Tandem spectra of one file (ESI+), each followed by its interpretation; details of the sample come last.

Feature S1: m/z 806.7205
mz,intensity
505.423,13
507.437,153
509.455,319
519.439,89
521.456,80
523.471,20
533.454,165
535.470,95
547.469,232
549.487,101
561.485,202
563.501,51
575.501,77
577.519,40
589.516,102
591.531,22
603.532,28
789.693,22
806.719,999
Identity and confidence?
Lipid: TG 47:2 (C50H92O6, [M+NH4]+). Sum composition; the individual chains are not resolved. It comes off at 10.0 min.
Assigned peaks: 806.719: C50H96NO6+ precursor; 789.693: C50H93O6+; 603.532: C39H71O4+; 577.519: C37H69O4+; 575.501: C37H67O4+; 563.501: C36H67O4+; 561.485: C36H65O4+; 549.487: C35H65O4+; 535.470: C34H63O4+; 523.471: C33H63O4+; 521.456: C33H61O4+; 519.439: C33H59O4+; 509.455: C32H61O4+; 505.423: C32H57O4+

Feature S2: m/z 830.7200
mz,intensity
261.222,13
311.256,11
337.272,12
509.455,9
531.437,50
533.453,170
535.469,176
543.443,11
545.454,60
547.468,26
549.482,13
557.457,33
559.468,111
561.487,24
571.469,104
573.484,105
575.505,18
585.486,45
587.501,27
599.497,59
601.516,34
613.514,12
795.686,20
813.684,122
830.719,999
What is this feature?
Precursor ion composition C52H96NO6+; no structure assigned. It comes off at 9.8 min.
Assigned peaks: 830.719: C52H96NO6+ precursor; 795.686: C52H91O5+; 587.501: C38H67O4+; 585.486: C38H65O4+; 575.505: C37H67O4+; 561.487: C36H65O4+; 557.457: C36H61O4+; 545.454: C35H61O4+; 543.443: C35H59O4+; 509.455: C32H61O4+; 261.222: C18H29O+

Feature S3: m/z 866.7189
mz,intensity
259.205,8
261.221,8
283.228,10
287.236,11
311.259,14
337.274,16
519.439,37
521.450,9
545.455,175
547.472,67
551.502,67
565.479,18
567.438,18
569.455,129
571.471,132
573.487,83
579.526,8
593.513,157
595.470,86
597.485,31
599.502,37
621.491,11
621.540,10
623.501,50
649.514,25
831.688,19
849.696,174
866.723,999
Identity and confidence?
Level 3: TG 52:7 | C55H92O6 | [M+NH4]+. It comes off at 9.6 min.
Assigned peaks: 866.723: C55H96NO6+ precursor; 849.696: C55H93O6+; 831.688: C55H91O5+; 623.501: C41H67O4+; 599.502: C39H67O4+; 597.485: C39H65O4+; 595.470: C39H63O4+; 593.513: C37H69O5+; 573.487: C37H65O4+; 571.471: C37H63O4+; 569.455: C37H61O4+; 551.502: C35H67O4+; 547.472: C35H63O4+; 545.455: C35H61O4+; 519.439: C33H59O4+; 337.274: C21H37O3+; 311.259: C19H35O3+; 287.236: C20H31O+; 261.221: C18H29O+; 259.205: C18H27O+

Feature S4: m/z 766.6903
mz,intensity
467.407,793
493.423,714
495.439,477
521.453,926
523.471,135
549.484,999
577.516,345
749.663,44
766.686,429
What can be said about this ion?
triacylglycerol; TG 44:1; C47H88O6; [M+NH4]+. Sum composition; the individual chains are not resolved. It comes off at 9.7 min.
Assigned peaks: 766.686: C47H92NO6+ precursor; 749.663: C47H89O6+; 523.471: C33H63O4+; 495.439: C31H59O4+

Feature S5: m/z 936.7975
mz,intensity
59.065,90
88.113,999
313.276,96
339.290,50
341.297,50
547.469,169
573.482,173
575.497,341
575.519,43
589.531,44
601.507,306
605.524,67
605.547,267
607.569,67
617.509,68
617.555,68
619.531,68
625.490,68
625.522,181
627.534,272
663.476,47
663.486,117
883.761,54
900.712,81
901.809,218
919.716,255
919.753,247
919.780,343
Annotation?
Ion formula probably C60H106NO6+. It comes off at 9.6 min.
Assigned peaks: 919.780: C60H103O6+; 627.534: C41H71O4+; 625.522: C41H69O4+; 619.531: C39H71O5+; 601.507: C38H67NO4+•; 575.519: C41H67O+; 339.290: C21H39O3+

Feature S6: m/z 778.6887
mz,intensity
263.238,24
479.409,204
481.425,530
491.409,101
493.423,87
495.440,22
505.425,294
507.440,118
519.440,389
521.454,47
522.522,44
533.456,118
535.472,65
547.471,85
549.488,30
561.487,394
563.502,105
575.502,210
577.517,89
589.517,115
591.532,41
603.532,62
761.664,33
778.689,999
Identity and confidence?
triacylglycerol; TG 45:2; C48H88O6; [M+NH4]+. It comes off at 9.7 min.
Assigned peaks: 778.689: C48H92NO6+ precursor; 761.664: C48H89O6+; 589.517: C38H69O4+; 577.517: C37H69O4+; 575.502: C37H67O4+; 563.502: C36H67O4+; 561.487: C36H65O4+; 549.488: C35H65O4+; 547.471: C35H63O4+; 535.472: C34H63O4+; 533.456: C34H61O4+; 522.522: C34H68NO2+; 519.440: C33H59O4+; 507.440: C32H59O4+; 505.425: C32H57O4+; 495.440: C31H59O4+; 493.423: C31H57O4+; 491.409: C31H55O4+; 481.425: C30H57O4+; 479.409: C30H55O4+; 263.238: C18H31O+

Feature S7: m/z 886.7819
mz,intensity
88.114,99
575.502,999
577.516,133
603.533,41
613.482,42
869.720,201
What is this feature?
Likely formula C56H100O6 ([M+NH4]+, ion C56H104NO6+). Class: Glycerolipids. It comes off at 9.7 min.
Assigned peaks: 603.533: C39H71O4+; 577.516: C37H69O4+; 575.502: C37H67O4+

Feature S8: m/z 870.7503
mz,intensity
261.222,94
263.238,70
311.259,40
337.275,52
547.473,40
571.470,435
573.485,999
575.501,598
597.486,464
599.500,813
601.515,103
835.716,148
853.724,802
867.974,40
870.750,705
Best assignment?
triacylglycerol; TG 52:5; C55H96O6; [M+NH4]+. It comes off at 10.0 min.
Assigned peaks: 870.750: C55H100NO6+ precursor; 853.724: C55H97O6+; 835.716: C55H95O5+; 597.486: C39H65O4+; 573.485: C37H65O4+; 571.470: C37H63O4+; 547.473: C35H63O4+; 337.275: C21H37O3+; 311.259: C19H35O3+; 263.238: C18H31O+; 261.222: C18H29O+

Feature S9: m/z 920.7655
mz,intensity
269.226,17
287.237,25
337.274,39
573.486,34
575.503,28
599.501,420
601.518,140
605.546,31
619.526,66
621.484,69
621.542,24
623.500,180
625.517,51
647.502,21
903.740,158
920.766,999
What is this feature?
Lipid: TG 56:8 (C59H98O6, [M+NH4]+). It comes off at 10.0 min.
Assigned peaks: 920.766: C59H102NO6+ precursor; 903.740: C59H99O6+; 647.502: C43H67O4+; 625.517: C41H69O4+; 601.518: C39H69O4+; 599.501: C39H67O4+; 575.503: C37H67O4+; 573.486: C37H65O4+; 337.274: C21H37O3+; 287.237: C20H31O+; 269.226: C20H29+

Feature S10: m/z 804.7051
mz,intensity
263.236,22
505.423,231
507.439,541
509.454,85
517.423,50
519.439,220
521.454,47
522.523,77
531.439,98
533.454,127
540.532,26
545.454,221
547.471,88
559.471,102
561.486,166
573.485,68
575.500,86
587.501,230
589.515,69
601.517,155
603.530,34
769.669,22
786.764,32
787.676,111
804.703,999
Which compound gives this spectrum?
Level 3: TG 47:3 | C50H90O6 | [M+NH4]+. It comes off at 9.7 min.
Assigned peaks: 804.703: C50H94NO6+ precursor; 769.669: C50H89O5+; 601.517: C39H69O4+; 587.501: C38H67O4+; 573.485: C37H65O4+; 561.486: C36H65O4+; 559.471: C36H63O4+; 547.471: C35H63O4+; 545.454: C35H61O4+; 533.454: C34H61O4+; 531.439: C34H59O4+; 522.523: C34H68NO2+; 521.454: C33H61O4+; 519.439: C33H59O4+; 517.423: C33H57O4+; 509.454: C32H61O4+; 507.439: C32H59O4+; 505.423: C32H57O4+

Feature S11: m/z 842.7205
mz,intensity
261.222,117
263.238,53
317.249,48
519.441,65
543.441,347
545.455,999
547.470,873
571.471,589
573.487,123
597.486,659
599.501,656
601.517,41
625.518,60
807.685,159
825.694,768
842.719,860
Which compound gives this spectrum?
triacylglycerol; TG 50:5; C53H92O6; [M+NH4]+. It comes off at 9.7 min.
Assigned peaks: 842.719: C53H96NO6+ precursor; 825.694: C53H93O6+; 807.685: C53H91O5+; 625.518: C41H69O4+; 601.517: C39H69O4+; 599.501: C39H67O4+; 597.486: C39H65O4+; 573.487: C37H65O4+; 571.471: C37H63O4+; 547.470: C35H63O4+; 545.455: C35H61O4+; 543.441: C35H59O4+; 519.441: C33H59O4+; 317.249: C21H33O2+; 263.238: C18H31O+; 261.222: C18H29O+

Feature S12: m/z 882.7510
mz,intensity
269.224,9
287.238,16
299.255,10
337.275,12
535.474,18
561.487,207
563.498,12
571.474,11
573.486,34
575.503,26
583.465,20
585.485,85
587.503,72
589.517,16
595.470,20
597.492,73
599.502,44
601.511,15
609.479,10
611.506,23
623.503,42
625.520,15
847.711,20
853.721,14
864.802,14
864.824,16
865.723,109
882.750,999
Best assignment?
Level 3: TG 53:6 | C56H96O6 | [M+NH4]+. It comes off at 10.0 min.
Assigned peaks: 882.750: C56H100NO6+ precursor; 625.520: C41H69O4+; 623.503: C41H67O4+; 611.506: C40H67O4+; 599.502: C39H67O4+; 595.470: C39H63O4+; 589.517: C38H69O4+; 587.503: C38H67O4+; 585.485: C38H65O4+; 575.503: C37H67O4+; 573.486: C37H65O4+; 571.474: C37H63O4+; 561.487: C36H65O4+; 535.474: C34H63O4+; 337.275: C21H37O3+; 287.238: C20H31O+

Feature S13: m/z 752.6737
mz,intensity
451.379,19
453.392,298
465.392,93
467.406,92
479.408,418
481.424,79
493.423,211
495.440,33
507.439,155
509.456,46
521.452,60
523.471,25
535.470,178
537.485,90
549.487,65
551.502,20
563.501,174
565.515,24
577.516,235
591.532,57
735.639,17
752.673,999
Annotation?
Lipid: TG 43:1 (C46H86O6, [M+NH4]+). It comes off at 9.7 min.
Assigned peaks: 752.673: C46H90NO6+ precursor; 591.532: C38H71O4+; 577.516: C37H69O4+; 563.501: C36H67O4+; 551.502: C35H67O4+; 549.487: C35H65O4+; 537.485: C34H65O4+; 535.470: C34H63O4+; 523.471: C33H63O4+; 509.456: C32H61O4+; 507.439: C32H59O4+; 495.440: C31H59O4+; 493.423: C31H57O4+; 481.424: C30H57O4+; 479.408: C30H55O4+; 465.392: C29H53O4+; 453.392: C28H53O4+; 451.379: C28H51O4+

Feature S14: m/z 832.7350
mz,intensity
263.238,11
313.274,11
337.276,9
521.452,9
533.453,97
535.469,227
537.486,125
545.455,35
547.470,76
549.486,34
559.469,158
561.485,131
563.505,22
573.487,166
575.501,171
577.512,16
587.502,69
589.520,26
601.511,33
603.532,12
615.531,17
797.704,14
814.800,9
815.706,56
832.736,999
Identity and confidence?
triacylglycerol; TG 49:3; C52H94O6; [M+NH4]+. It comes off at 10.0 min.
Assigned peaks: 832.736: C52H98NO6+ precursor; 797.704: C52H93O5+; 603.532: C39H71O4+; 589.520: C38H69O4+; 587.502: C38H67O4+; 575.501: C37H67O4+; 573.487: C37H65O4+; 563.505: C36H67O4+; 549.486: C35H65O4+; 547.470: C35H63O4+; 545.455: C35H61O4+; 537.486: C34H65O4+; 313.274: C19H37O3+; 263.238: C18H31O+

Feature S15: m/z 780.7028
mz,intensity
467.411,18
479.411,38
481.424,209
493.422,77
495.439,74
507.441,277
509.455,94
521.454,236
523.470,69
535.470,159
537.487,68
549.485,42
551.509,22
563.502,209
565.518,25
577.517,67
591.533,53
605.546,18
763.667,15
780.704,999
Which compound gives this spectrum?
triacylglycerol; TG 45:1; C48H90O6; [M+NH4]+. Only the total of carbons and double bonds is known. It comes off at 9.9 min.
Assigned peaks: 780.704: C48H94NO6+ precursor; 591.533: C38H71O4+; 577.517: C37H69O4+; 565.518: C36H69O4+; 563.502: C36H67O4+; 537.487: C34H65O4+; 535.470: C34H63O4+; 523.470: C33H63O4+; 509.455: C32H61O4+; 507.441: C32H59O4+; 495.439: C31H59O4+; 481.424: C30H57O4+; 479.411: C30H55O4+; 467.411: C29H55O4+

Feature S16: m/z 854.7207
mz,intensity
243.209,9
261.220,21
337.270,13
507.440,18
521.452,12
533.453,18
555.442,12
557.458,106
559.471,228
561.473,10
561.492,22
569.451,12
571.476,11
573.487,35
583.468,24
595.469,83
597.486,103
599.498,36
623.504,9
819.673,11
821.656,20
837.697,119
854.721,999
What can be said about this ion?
triacylglycerol; TG 51:6; C54H92O6; [M+NH4]+. It comes off at 9.7 min.
Assigned peaks: 854.721: C54H96NO6+ precursor; 837.697: C54H93O6+; 623.504: C41H67O4+; 597.486: C39H65O4+; 595.469: C39H63O4+; 573.487: C37H65O4+; 559.471: C36H63O4+; 557.458: C36H61O4+; 555.442: C36H59O4+; 507.440: C32H59O4+

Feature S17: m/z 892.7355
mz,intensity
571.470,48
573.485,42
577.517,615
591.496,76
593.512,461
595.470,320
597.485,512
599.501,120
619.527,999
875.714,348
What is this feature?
Level 3: TG 54:8 | C57H94O6 | [M+NH4]+. Only the total of carbons and double bonds is known. It comes off at 9.7 min.
Assigned peaks: 875.714: C57H95O6+; 619.527: C39H71O5+; 599.501: C39H67O4+; 597.485: C39H65O4+; 595.470: C39H63O4+; 593.512: C37H69O5+; 591.496: C37H67O5+; 577.517: C37H69O4+; 571.470: C37H63O4+

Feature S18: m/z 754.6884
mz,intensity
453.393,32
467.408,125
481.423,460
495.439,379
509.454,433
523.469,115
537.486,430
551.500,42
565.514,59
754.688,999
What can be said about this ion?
Level 3: TG 43:0 | C46H88O6 | [M+NH4]+. It comes off at 9.9 min.
Assigned peaks: 754.688: C46H92NO6+ precursor; 537.486: C34H65O4+; 495.439: C31H59O4+; 481.423: C30H57O4+; 467.408: C29H55O4+; 453.393: C28H53O4+

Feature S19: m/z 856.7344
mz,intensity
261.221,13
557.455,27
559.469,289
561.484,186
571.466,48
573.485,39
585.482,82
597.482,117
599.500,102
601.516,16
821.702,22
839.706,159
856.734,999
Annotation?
[M+NH4]+ of TG 51:5, C54H94O6 (rule-based lipid annotation). Sum composition; the individual chains are not resolved. It comes off at 9.8 min.
Assigned peaks: 856.734: C54H98NO6+ precursor; 821.702: C54H93O5+; 601.516: C39H69O4+; 557.455: C36H61O4+; 261.221: C18H29O+

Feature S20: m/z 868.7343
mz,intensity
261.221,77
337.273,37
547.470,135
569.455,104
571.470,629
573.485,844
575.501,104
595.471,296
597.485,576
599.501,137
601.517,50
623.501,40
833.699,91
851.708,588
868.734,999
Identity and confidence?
triacylglycerol; TG 52:6; C55H94O6; [M+NH4]+. It comes off at 9.8 min.
Assigned peaks: 868.734: C55H98NO6+ precursor; 851.708: C55H95O6+; 833.699: C55H93O5+; 623.501: C41H67O4+; 601.517: C39H69O4+; 599.501: C39H67O4+; 597.485: C39H65O4+; 595.471: C39H63O4+; 575.501: C37H67O4+; 571.470: C37H63O4+; 569.455: C37H61O4+; 547.470: C35H63O4+; 337.273: C21H37O3+; 261.221: C18H29O+

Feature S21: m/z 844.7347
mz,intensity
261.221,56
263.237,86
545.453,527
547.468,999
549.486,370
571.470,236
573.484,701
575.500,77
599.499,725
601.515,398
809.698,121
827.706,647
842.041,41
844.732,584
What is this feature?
Lipid: TG 50:4 (C53H94O6, [M+NH4]+). It comes off at 9.9 min.
Assigned peaks: 844.732: C53H98NO6+ precursor; 571.470: C37H63O4+; 549.486: C35H65O4+; 263.237: C18H31O+; 261.221: C18H29O+

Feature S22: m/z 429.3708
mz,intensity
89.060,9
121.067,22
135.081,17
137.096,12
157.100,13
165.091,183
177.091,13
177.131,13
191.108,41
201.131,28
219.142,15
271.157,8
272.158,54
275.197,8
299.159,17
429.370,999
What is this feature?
Ion formula C29H49O2+; adduct and structure open. It comes off at 9.8 min.
Assigned peaks: 429.370: C29H49O2+ precursor; 177.091: C11H13O2+; 165.091: C10H13O2+; 157.100: C12H13+; 137.096: C9H13O+; 135.081: C9H11O+

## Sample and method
Organism: Homo sapiens
Material: subcutaneous adipose tissue
Method: QTOF positive mode
Treatment: one hour after acute exercise
Dataset: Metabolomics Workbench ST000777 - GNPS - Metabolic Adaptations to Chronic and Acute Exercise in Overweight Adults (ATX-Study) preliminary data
